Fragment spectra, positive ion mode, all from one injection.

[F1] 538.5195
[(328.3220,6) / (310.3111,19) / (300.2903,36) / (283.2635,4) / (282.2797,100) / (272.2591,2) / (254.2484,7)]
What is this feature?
C34H68NO3+; most likely C34H67NO3 as [M+H]+. No structure assigned. Estimated probability 0.98. Eluted at 22.1 min.
Chance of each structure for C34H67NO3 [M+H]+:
- 2-(hexadecanoylamino)ethyl hexadecanoate, CCCCCCCCCCCCCCCC(=O)NCCOC(=O)CCCCCCCCCCCCCCC: 0.25
- N-hexadecanoyl-N-(2-hydroxyethyl)hexadecanamide, CCCCCCCCCCCCCCCC(=O)N(CCO)C(=O)CCCCCCCCCCCCCCC: 0.06
- none of these: 0.69
Peak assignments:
- 254.2484 C16H32NO+
- 282.2797 C18H36NO+
- 300.2903 C18H38NO2+
- 310.3111 C20H40NO+
- 328.3220 C20H42NO2+

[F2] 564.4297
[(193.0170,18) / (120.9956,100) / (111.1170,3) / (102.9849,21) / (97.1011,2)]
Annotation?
Composition C30H62NO6S+; not identified further. Estimated probability 0.92. Eluted at 16.7 min.
Peak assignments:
- 102.9849 C3H3O2S+
- 120.9956 C3H5O3S+
- 193.0170 C6H9O5S+

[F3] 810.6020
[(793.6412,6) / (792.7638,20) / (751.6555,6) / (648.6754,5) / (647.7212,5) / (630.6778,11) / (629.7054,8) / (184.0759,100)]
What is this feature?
C46H85NO8P+; most likely C46H84NO8P as [M+H]+. No structure assigned. Estimated probability 1.00. Eluted at 19.6 min.
Peak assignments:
- 184.0759 C12H10NO+

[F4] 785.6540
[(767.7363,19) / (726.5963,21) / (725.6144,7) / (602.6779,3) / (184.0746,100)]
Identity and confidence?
Fragments are those of a sphingomyelin. Mass fits SM 40:2;O2, C45H89N2O6P, as [M+H]+. Eluted at 21.9 min.
Peak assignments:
- 184.0746 C5H15NO4P+

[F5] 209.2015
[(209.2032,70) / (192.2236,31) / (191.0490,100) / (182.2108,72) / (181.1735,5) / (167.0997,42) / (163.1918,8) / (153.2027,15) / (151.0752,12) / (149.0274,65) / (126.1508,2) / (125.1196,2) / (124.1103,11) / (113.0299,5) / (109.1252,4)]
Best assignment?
Unknown. Eluted at 18.4 min.

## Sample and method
Mass spectrometer: LTQ Velos ETD
Run type: pooled QC
Method: LC-MS/MS lipidomics, positive mode
Study: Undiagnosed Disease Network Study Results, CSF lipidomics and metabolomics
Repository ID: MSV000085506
